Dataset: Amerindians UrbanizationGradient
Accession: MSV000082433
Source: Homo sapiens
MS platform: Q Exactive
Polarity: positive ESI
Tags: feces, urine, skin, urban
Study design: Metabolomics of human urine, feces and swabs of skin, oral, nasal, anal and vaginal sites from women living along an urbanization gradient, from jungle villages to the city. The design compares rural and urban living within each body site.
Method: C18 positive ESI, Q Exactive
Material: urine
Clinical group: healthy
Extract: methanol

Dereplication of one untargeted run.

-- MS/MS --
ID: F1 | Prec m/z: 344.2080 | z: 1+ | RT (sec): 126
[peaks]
> 344.2072 100 C17H30NO6+ (precursor)
> 85.0286 49 C4H5O2+
> 150.0552 20 C8H8NO2+
> 97.0650 18 C6H9O+
> 137.0963 16 C9H13O+
> 239.1280 16 C13H19O4+
> 165.0912 15 C10H13O2+
> 141.0911 15 C8H13O2+
> 95.0857 13 C7H11+
> 201.1122 12 C10H17O4+
> 60.0813 12 C3H10N+
> 109.1014 11 C8H13+
> 168.0658 11 C8H10NO3+
> 119.0857 10 C9H11+
> 123.0805 8 C8H11O+
> 149.0965 6 C10H13O+
> 183.1018 6 C10H15O3+
> 172.0971 6 C8H14NO3+
> 155.1070 6 C9H15O2+
> 285.1332 6 C14H21O6+ (loss of C3H9N)
> 107.0857 6 C8H11+
> 151.0755 5 C9H11O2+
> 144.1021 5 C7H14NO2+
> 81.0701 5 C6H9+
> 147.0804 5 C10H11O+
> 167.1070 5 C10H15O2+
> 121.1013 4 C9H13+
> 93.0700 4 C7H9+
> 267.1222 4 C14H19O5+ (loss of C3H11NO)
> 116.0710 3 C5H10NO2+
> 143.0948 3
> 55.0184 3 C3H3O+
> 79.0545 3 C6H7+
> 105.0700 3 C8H9+
> 260.0595 3
> 74.0968 2 C4H12N+
Assignment: Lipid: CAR 10:2;O2 (C17H29NO6, [M+H]+). The places of the oxygens and of any double bond are not determined.

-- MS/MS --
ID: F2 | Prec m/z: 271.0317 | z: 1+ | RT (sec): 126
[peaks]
> 156.0116 100 C6H6NO2S+ (piece *S(=O)(=O)c1ccc(N)cc1)
> 108.0445 34 C6H6NO+
> 92.0496 21 C6H6N+ (piece *c1ccc(N)cc1)
> 271.0317 10 C9H11N4O2S2+ (precursor)
> 116.0278 3 C3H6N3S+
> 110.0601 3 C6H8NO+
> 68.0499 2 C4H6N+
> 157.0152 2
> 65.0390 1 C5H5+
Assignment: Neutral formula C9H10N4O2S2 ([M+H]+); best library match sulfamethizole, SMILES Cc1nnc(NS(=O)(=O)c2ccc(N)cc2)s1. Compound class: Benzenoids > Benzene and substituted derivatives.

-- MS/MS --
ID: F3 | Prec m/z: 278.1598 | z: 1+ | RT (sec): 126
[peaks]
> 225.1125 100 C12H17O4+ (loss of 2 H2O + NH3)
> 243.1229 96 C12H19O5+ (loss of H2O + NH3)
> 125.0599 47 C7H9O2+
> 207.1019 38 C12H15O3+ (loss of H9NO3)
> 161.0962 25 C11H13O+
> 189.0912 24 C12H13O2+ (loss of H11NO4)
> 143.0705 20 C7H11O3+
> 179.1068 19 C11H15O2+ (loss of CH9NO4)
> 165.0914 18 C10H13O2+
> 175.1232 16
> 183.1021 16 C10H15O3+ (loss of C2H9NO3)
> 109.0285 14 C6H5O2+
> 148.1123 14
> 119.0857 13 C9H11+
> 69.0703 9 C5H9+
> 147.0807 9 C10H11O+
> 122.0602 8
> 137.0963 8 C9H13O+
> 133.1012 8 C10H13+
> 129.0548 6 C6H9O3+
> 244.1264 6
> 82.0654 6
> 134.0965 6
> 226.1158 6
> 121.1012 6 C9H13+
> 97.0650 5 C6H9O+
> 237.1236 5
> 146.0966 5
> 111.0441 5 C6H7O2+
> 135.0807 5 C9H11O+
> 163.0754 5 C10H11O2+
> 181.0861 5 C10H13O3+ (loss of C2H11NO3)
> 91.0544 5 C7H7+
> 192.1023 4 C11H14NO2+ (loss of CH10O4)
> 163.1118 4 C11H15O+
> 128.0705 4
Assignment: C12H24NO6+; most likely C12H20O6 as [M+NH4]+. No structure assigned. Confidence 0.99.

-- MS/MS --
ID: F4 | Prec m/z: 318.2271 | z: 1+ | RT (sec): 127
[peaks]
> 85.0286 100 C4H5O2+
> 318.2273 79 C16H32NO5+ (precursor)
> 241.1437 33 C13H21O4+ (loss of C3H11NO)
> 139.1119 25 C9H15O+
> 94.0322 16
> 77.0059 15
> 60.0813 14 C3H10N+
> 111.1169 13 C8H15+
> 69.0703 11 C5H9+
> 171.0654 5 C8H11O4+
> 144.1020 4
> 121.1014 3
> 157.1226 3
> 95.0856 2
> 142.0321 2
> 97.1012 2
> 242.1457 2
> 86.0319 2
> 81.0702 2
> 97.0650 1
> 119.0856 1
> 83.0858 1
> 175.0972 1
> 57.0341 1
> 103.0392 1
> 259.1172 1
> 259.1542 1
> 207.1019 1
> 225.1128 1
> 261.1330 1
> 161.0961 1
> 93.0700 1
> 109.1011 1
Assignment: Lipid: CAR 9:0;O (C16H31NO5, [M+H]+).

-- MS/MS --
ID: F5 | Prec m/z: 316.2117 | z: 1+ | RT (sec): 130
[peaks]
> 109.1013 100 C8H13+
> 316.2119 66 C16H30NO5+ (precursor)
> 85.0286 44 C4H5O2+
> 60.0813 14 C3H10N+
> 173.1175 14 C9H17O3+
> 137.0962 12 C9H13O+
> 155.1068 10 C9H15O2+
> 156.0115 8
> 144.1021 7 C7H14NO2+
> 111.0805 6 C7H11O+
> 127.1119 5 C8H15O+
> 110.1046 5
> 67.0547 4 C5H7+
> 257.1388 4 C13H21O5+ (loss of C3H9N)
> 95.0856 4 C7H11+
> 271.0319 4
> 112.0838 4
> 174.0553 4
> 146.0602 3
> 83.0857 2
> 239.1282 2
> 258.0761 2
> 81.0702 2
> 93.0701 2
> 130.0503 2
> 108.0447 1
> 119.0858 1
> 113.0960 1
> 170.0603 1
Assignment: Fragments are those of a acylcarnitine. Mass fits CAR 9:1;O, C16H29NO5, as [M+H]+.

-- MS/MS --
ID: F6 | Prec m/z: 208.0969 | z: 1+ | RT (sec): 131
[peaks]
> 105.0336 100 C7H5O+
> 108.0444 63 C6H6NO+
> 101.0598 45 C5H9O2+
> 180.1020 33 C10H14NO2+ (loss of CO)
> 120.0809 31 C8H10N+ (loss of C3H4O3)
> 55.0548 29 C4H7+
> 191.1067 24
> 122.0601 23 C7H8NO+ (loss of C4H6O2)
> 84.9599 22
> 148.0755 21 C9H10NO+ (loss of C2H4O2)
> 208.0962 15 C11H14NO3+ (precursor)
> 147.0806 15 C10H11O+ (loss of CH3NO2)
> 150.0914 15 C9H12NO+ (loss of C2H2O2)
> 83.0494 14 C5H7O+
> 80.0497 14 C5H6N+
> 149.0964 14 C10H13O+ (loss of CHNO2)
> 161.0963 13
> 162.0903 12
> 119.0857 12 C9H11+ (loss of C2H3NO3)
> 105.0699 11 C8H9+
> 145.1013 11
> 163.1120 11
> 91.0543 11 C7H7+
> 189.0924 10
> 131.0857 10 C10H11+ (loss of CH3NO3)
> 95.0856 9 C7H11+
> 107.0492 9 C7H7O+
> 107.0856 8 C8H11+
> 81.0702 8 C6H9+
> 173.0963 8
> 79.0545 8 C6H7+
> 143.9970 8
> 149.0599 8 C9H9O2+ (loss of C2H5NO)
> 95.0491 8 C6H7O+
> 93.0700 8 C7H9+
> 123.0805 7 C8H11O+ (loss of C3H3NO2)
Assignment: Ion formula C11H14NO3+; adduct and structure open. Confidence 0.97.

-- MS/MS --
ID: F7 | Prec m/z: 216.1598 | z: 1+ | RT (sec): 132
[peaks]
> 216.1598 100 C11H22NO3+ (precursor)
> 180.1385 70 C11H18NO+ (loss of 2 H2O)
> 126.0915 36 C7H12NO+ (loss of C4H10O2)
> 83.0857 20 C6H11+
> 152.1436 15 C10H18N+ (loss of CH2O2 + H2O)
> 95.0856 12 C7H11+
> 55.0548 11 C4H7+
> 153.0912 9 C9H13O2+ (loss of C2H9NO)
> 198.1490 8 C11H20NO2+ (loss of H2O)
> 137.1326 8 C10H17+ (loss of CH5NO3)
> 76.0396 6 C2H6NO2+
> 82.0654 6 C5H8N+
> 81.0701 6 C6H9+
> 93.0700 5 C7H9+
> 130.0653 4
> 135.0806 4 C9H11O+ (loss of C2H11NO2)
> 125.0963 4 C8H13O+ (loss of C3H9NO2)
> 107.0856 4 C8H11+
> 181.1417 3
> 139.0756 3 C8H11O2+ (loss of C3H11NO)
> 135.1168 3 C10H15+ (loss of CH7NO3)
> 155.0707 3
> 199.0965 3
> 170.1179 3
> 110.0966 3
> 181.0864 3
> 69.0703 3
> 109.1012 2
> 86.0966 2
> 71.0859 2
> 163.0756 2
> 99.0805 2
> 151.1117 2
> 123.0805 2
> 102.0550 2
> 67.0547 2
Assignment: Ion formula C11H22NO3+; adduct and structure open. Confidence 1.00.

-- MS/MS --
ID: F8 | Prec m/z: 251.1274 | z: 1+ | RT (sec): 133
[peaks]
> 233.1177 100 C14H17O3+ (loss of H2O)
> 215.1072 78 C14H15O2+ (loss of 2 H2O)
> 251.1266 77 C14H19O4+ (precursor)
> 187.1121 75 C13H15O+ (loss of CH2O2 + H2O)
> 121.0650 57 C8H9O+
> 205.1225 54 C13H17O2+ (loss of CH2O2)
> 191.1071 48 C12H15O2+ (loss of C2H4O2)
> 145.1013 40 C11H13+
> 209.1174 38
> 173.0963 38 C12H13O+ (loss of C2H6O3)
> 169.1013 37
> 133.1013 34 C10H13+
> 81.0702 32 C6H9+
> 177.0549 32 C10H9O3+ (loss of C4H10O)
> 131.0856 29 C10H11+
> 137.0599 28 C8H9O2+
> 95.0857 28 C7H11+
> 93.0700 25 C7H9+
> 107.0857 24 C8H11+
> 89.0421 24
> 135.0804 24 C9H11O+
> 159.1171 23 C12H15+ (loss of C2H4O4)
> 123.0805 22 C8H11O+
> 109.1015 20 C8H13+
> 59.0497 20
> 158.0538 20
> 177.0912 19 C11H13O2+ (loss of C3H6O2)
> 233.1524 19
> 91.0544 18 C7H7+
> 117.0700 18 C9H9+
> 149.0962 18 C10H13O+
> 95.0493 18 C6H7O+
> 111.0443 17 C6H7O2+
> 69.0703 17 C5H9+
> 107.0492 17 C7H7O+
> 105.0700 17 C8H9+
Assignment: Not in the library, but it fragments like parthenolide (C=C1C(=O)OC2C1CCC(C)=CCCC1(C)OC21) offset by +1.9793 = +O -CH2. That gives C14H18O4 ([M+H]+). The link is tentative.

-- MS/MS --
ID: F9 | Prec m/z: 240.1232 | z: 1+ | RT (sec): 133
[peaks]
> 119.0857 100 C9H11+
> 79.0545 81 C6H7+
> 147.0806 61 C10H11O+ (loss of C2H7NO3)
> 107.0493 60 C7H7O+
> 123.0805 49 C8H11O+
> 93.0700 32 C7H9+
> 95.0856 28 C7H11+
> 105.0700 26 C8H9+
> 137.0963 25 C9H13O+
> 91.0544 21 C7H7+
> 165.0913 21 C10H13O2+ (loss of C2H5NO2)
> 83.0494 17 C5H7O+
> 240.1234 16 C12H18NO4+ (precursor)
> 179.0704 13 C10H11O3+ (loss of C2H7NO)
> 81.0701 11 C6H9+
> 223.0972 11 C12H15O4+ (loss of NH3)
> 71.0495 9 C4H7O+
> 99.0441 9 C5H7O2+
> 177.0912 9 C11H13O2+ (loss of CH5NO2)
> 130.0501 8 C5H8NO3+
> 95.0493 8 C6H7O+
> 121.1014 8 C9H13+
> 205.0863 7 C12H13O3+ (loss of H2O + NH3)
> 67.0547 7 C5H7+
> 181.0864 7 C10H13O3+ (loss of C2H5NO)
> 123.0443 7 C7H7O2+
> 117.0699 7 C9H9+
> 113.0597 6 C6H9O2+
> 194.1181 6 C11H16NO2+ (loss of CH2O2)
> 193.0858 6 C11H13O3+ (loss of CH5NO)
> 109.0649 6 C7H9O+
> 133.0649 6 C9H9O+
> 159.0804 6 C11H11O+ (loss of CH7NO3)
> 135.0805 6 C9H11O+
> 69.0703 5 C5H9+
> 121.0649 5 C8H9O+
Assignment: Ion formula C12H18NO4+; adduct and structure open. Class: Carboxylic acids and derivatives. Confidence 1.00.

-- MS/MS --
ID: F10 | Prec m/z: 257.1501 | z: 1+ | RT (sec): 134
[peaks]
> 130.0500 100 C5H8NO3+
> 147.0766 37 C5H11N2O3+
> 129.0659 27 C5H9N2O2+
> 84.0446 22 C4H6NO+
> 111.0806 21 C7H11O+
> 257.1497 19 C12H21N2O4+ (precursor)
> 83.0858 19 C6H11+
> 128.1071 13 C7H14NO+
> 240.1232 11 C12H18NO4+ (loss of NH3)
> 101.0711 11 C4H9N2O+
> 83.0606 8 C4H7N2+
> 55.0548 8 C4H7+
> 69.0703 3
> 211.1446 2
> 131.0536 2
> 212.1285 2
> 194.1175 2
> 239.1400 1
> 166.1230 1
> 55.0184 1
> 102.0551 1
Assignment: C12H21N2O4+; most likely C12H20N2O4 as [M+H]+. No structure assigned. Class: Carboxylic acids and derivatives. Confidence 0.74.
Possible structures for C12H20N2O4 [M+H]+ (probability): 0.17 N(2)-[(2E)-3-methylhex-2-enoyl]-glutamine, CCCC(C)=CC(=O)NC(CCC(N)=O)C(=O)O; 0.06 5-amino-2-(hept-2-enoylamino)-5-oxopentanoic acid, CCCCC=CC(=O)NC(CCC(N)=O)C(=O)O (in silico); 0.77 something else

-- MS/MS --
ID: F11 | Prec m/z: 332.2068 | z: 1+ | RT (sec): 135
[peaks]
> 332.2068 100 C16H30NO6+ (precursor)
> 85.0286 71 C4H5O2+
> 189.1123 63 C9H17O4+
> 125.0962 43 C8H13O+
> 171.1017 29 C9H15O3+
> 60.0813 23 C3H10N+
> 97.1013 23 C7H13+
> 273.1332 18 C13H21O6+ (loss of C3H9N)
> 153.0912 11 C9H13O2+
> 143.1068 10 C8H15O2+
> 144.1019 7 C7H14NO2+
> 227.1281 6 C12H19O4+
> 83.0857 6 C6H11+
> 81.0701 4 C6H9+
> 107.0857 4 C8H11+
> 109.1013 4 C8H13+
> 93.0700 3 C7H9+
> 255.1228 3 C13H19O5+ (loss of C3H11NO)
> 55.0548 3 C4H7+
> 233.0333 3
> 190.1156 3
> 67.0546 3
> 69.0339 2
> 135.0806 2
> 215.0233 2
> 86.0320 2
> 69.0702 2
> 126.0996 2
> 76.0761 2
> 261.0647 2
> 85.0650 1
> 133.1011 1
> 172.1048 1
> 86.0966 1
> 130.0501 1
> 79.0544 1
Assignment: Fragments are those of a acylcarnitine. Mass fits CAR 9:1;O2, C16H29NO6, as [M+H]+. Only the carbons, unsaturation and extra oxygens of the chain are known.

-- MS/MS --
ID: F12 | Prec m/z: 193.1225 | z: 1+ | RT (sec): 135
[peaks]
> 133.1013 100 C10H13+ (loss of C2H4O2)
> 130.0653 69
> 133.0650 49 C9H9O+ (loss of C3H8O)
> 105.0701 39 C8H9+ (loss of C4H8O2)
> 175.1120 34 C12H15O+ (loss of H2O)
> 147.1171 33 C11H15+ (loss of CH2O2)
> 193.1225 33 C12H17O2+ (precursor)
> 176.0708 31
> 91.0543 26 C7H7+
> 119.0857 25 C9H11+ (loss of C3H6O2)
> 147.0807 24 C10H11O+ (loss of C2H6O)
> 135.0806 22 C9H11O+ (loss of C3H6O)
> 146.0602 20
> 111.0806 18 C7H11O+ (loss of C5H6O)
> 93.0701 15 C7H9+
> 131.0857 13 C10H11+ (loss of C2H6O2)
> 117.0700 11 C9H9+ (loss of C3H8O2)
> 85.0287 9 C4H5O2+
> 79.0545 9 C6H7+
> 105.0336 9 C7H5O+ (loss of C5H12O)
> 129.0700 8 C10H9+ (loss of C2H8O2)
> 157.1016 8 C12H13+ (loss of 2 H2O)
> 107.0856 7 C8H11+ (loss of C4H6O2)
> 81.0701 7 C6H9+
> 83.0858 7 C6H11+
> 151.0756 7 C9H11O2+ (loss of C3H6)
> 151.1120 6 C10H15O+ (loss of C2H2O)
> 55.0548 6 C4H7+
> 55.0184 6 C3H3O+
> 67.0547 5 C5H7+
> 175.0765 5
> 69.0703 5 C5H9+
> 71.0496 5 C4H7O+
> 107.0492 5 C7H7O+ (loss of C5H10O)
> 95.0856 5 C7H11+ (loss of C5H6O2)
> 128.1073 5
Assignment: Ion formula C12H17O2+; adduct and structure open. Confidence 1.00.
